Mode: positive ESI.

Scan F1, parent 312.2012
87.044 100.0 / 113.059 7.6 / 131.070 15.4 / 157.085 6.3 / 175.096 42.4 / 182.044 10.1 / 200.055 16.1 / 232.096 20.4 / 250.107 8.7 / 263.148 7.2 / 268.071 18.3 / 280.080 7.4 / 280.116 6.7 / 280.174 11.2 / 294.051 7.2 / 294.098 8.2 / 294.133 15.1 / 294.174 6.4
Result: Ion C13H30NO7+, likely [M+NH4]+ of C13H26O7; structure open. RT = 3.6 min.
Peak assignments: m/z 280.174 C12H26NO6+ (CH4O lost); m/z 263.148 C12H23O6+ (CH7NO lost); m/z 157.085 C8H13O3+ (C5H17NO4 lost); m/z 131.070 C6H11O3+ (C7H19NO4 lost); m/z 113.059 C6H9O2+ (C7H21NO5 lost); m/z 87.044 C4H7O2+

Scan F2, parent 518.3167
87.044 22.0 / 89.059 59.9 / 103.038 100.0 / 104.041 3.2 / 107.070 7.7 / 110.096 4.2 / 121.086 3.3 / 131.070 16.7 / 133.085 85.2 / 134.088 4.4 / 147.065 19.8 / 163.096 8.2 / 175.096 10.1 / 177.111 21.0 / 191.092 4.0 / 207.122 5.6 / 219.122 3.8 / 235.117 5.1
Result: Ion C22H48NO12+, likely [M+NH4]+ of C22H44O12; structure open. Likely class: Carboxylic acids and derivatives. RT = 3.7 min.
Structure candidates for C22H44O12 [M+NH4]+, most likely first: 20% CCOC(=O)COCCOCCOCCOCCOCCOCCOCCOCCOCCO (in silico); 3% COC(=O)CCOCCOCCOCCOCCOCCOCCOCCOCCOCCO; 77% something else
Peak assignments: m/z 235.117 C10H19O6+; m/z 207.122 C9H19O5+; m/z 177.111 C8H17O4+; m/z 175.096 C8H15O4+; m/z 163.096 C7H15O4+; m/z 147.065 C6H11O4+; m/z 133.085 C6H13O3+; m/z 131.070 C6H11O3+; m/z 107.070 C4H11O3+; m/z 103.038 C4H7O3+; m/z 89.059 C4H9O2+; m/z 87.044 C4H7O2+

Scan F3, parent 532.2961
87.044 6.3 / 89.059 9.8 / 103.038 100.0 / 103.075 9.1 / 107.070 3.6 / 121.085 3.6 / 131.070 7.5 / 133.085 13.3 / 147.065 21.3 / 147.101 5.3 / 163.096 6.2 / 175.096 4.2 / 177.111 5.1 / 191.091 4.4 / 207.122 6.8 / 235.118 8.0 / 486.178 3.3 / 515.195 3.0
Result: Ion C22H46NO13+, likely [M+NH4]+ of C22H42O13; structure open. Likely class: Carboxylic acids and derivatives. RT = 3.8 min.
Structure candidates for C22H42O13 [M+NH4]+, most likely first: 21% COC(=O)CCOCCOCCOCCOCCOCCOCCOCCOCCOCC(=O)O; 18% O=CCOCCOCCOCCOCCOCCOCCOCCOCCOCCOCC(=O)O; 6% COC(=O)COCCOCCOCCOCCOCCOCCOCCOCCOCC(=O)OC; 6% CC(=O)OCCOCCOCCOCCOCCOCCOCCOCCOCCOCC(=O)O; 49% something else
Peak assignments: m/z 207.122 C9H19O5+; m/z 191.091 C8H15O5+; m/z 177.111 C8H17O4+; m/z 175.096 C8H15O4+; m/z 163.096 C7H15O4+; m/z 147.101 C7H15O3+; m/z 147.065 C6H11O4+; m/z 133.085 C6H13O3+; m/z 131.070 C6H11O3+; m/z 103.075 C5H11O2+; m/z 103.038 C4H7O3+; m/z 89.059 C4H9O2+; m/z 87.044 C4H7O2+

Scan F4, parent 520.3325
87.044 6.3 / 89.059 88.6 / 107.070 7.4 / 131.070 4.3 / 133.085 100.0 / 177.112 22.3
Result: [M+NH4]+ of undecaethylene glycol (C22H46O12); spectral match. OCCOCCOCCOCCOCCOCCOCCOCCOCCOCCOCCO. Class: Organooxygen compounds. RT = 3.9 min.
Peak assignments: m/z 177.112 C8H17O4+ (*CCOCCOCCOCCO); m/z 133.085 C6H13O3+ (*CCOCCOCCO); m/z 131.070 C6H11O3+; m/z 89.059 C4H9O2+ (*CCOCCO); m/z 87.044 C4H7O2+

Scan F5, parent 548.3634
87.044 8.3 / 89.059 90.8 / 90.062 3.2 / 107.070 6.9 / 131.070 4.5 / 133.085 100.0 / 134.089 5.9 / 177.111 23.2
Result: Ion C24H54NO12+, likely [M+NH4]+ of C24H50O12; structure open. Likely class: Organooxygen compounds. RT = 3.9 min.
Structure candidates for C24H50O12 [M+NH4]+, most likely first: 13% CCOCCOCCOCCOCCOCCOCCOCCOCCOCCOCCOCCO (in silico); 87% something else
Peak assignments: m/z 177.111 C8H17O4+; m/z 133.085 C6H13O3+; m/z 131.070 C6H11O3+; m/z 107.070 C4H11O3+; m/z 89.059 C4H9O2+; m/z 87.044 C4H7O2+

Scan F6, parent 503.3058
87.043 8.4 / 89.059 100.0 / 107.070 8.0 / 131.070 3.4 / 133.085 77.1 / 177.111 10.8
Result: Putatively undecaethylene glycol (C22H46O12, [M+H]+): OCCOCCOCCOCCOCCOCCOCCOCCOCCOCCOCCO. Belongs to Organooxygen compounds. RT = 3.9 min.
Peak assignments: m/z 177.111 C8H17O4+ (*CCOCCOCCOCCO); m/z 133.085 C6H13O3+ (*CCOCCOCCO); m/z 131.070 C6H11O3+; m/z 107.070 C4H11O3+ (*OCCOCCO); m/z 89.059 C4H9O2+ (*CCOCCO); m/z 87.043 C4H7O2+

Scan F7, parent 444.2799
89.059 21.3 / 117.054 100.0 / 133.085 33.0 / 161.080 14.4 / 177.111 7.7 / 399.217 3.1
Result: Ion C19H42NO10+, likely [M+NH4]+ of C19H38O10; structure open. Likely class: Carboxylic acids and derivatives. RT = 3.9 min.
Structure candidates for C19H38O10 [M+NH4]+, most likely first: 30% CCOC(=O)CCOCCOCCOCCOCCOCCOCCOCCO; 22% CCOCCOCCOCCOCCOCCOCCOCCOCC(=O)OC; 48% something else
Peak assignments: m/z 177.111 C8H17O4+; m/z 161.080 C7H13O4+; m/z 133.085 C6H13O3+; m/z 117.054 C5H9O3+; m/z 89.059 C4H9O2+

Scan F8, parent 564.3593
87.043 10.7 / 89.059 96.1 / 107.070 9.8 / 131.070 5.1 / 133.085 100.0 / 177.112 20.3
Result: C24H50O13, [M+NH4]+: dodecaethylene glycol or an isomer (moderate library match). C(COCCOCCOCCOCCOCCOCCOCCO)OCCOCCOCCOCCO. Belongs to Organic oxygen compounds > Organooxygen compounds. RT = 4.0 min.
Peak assignments: m/z 177.112 C8H17O4+; m/z 133.085 C6H13O3+; m/z 131.070 C6H11O3+; m/z 89.059 C4H9O2+; m/z 87.043 C4H7O2+

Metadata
Source given for the study: environmental samples
Instrument: LTQ Orbitrap Elite
Material: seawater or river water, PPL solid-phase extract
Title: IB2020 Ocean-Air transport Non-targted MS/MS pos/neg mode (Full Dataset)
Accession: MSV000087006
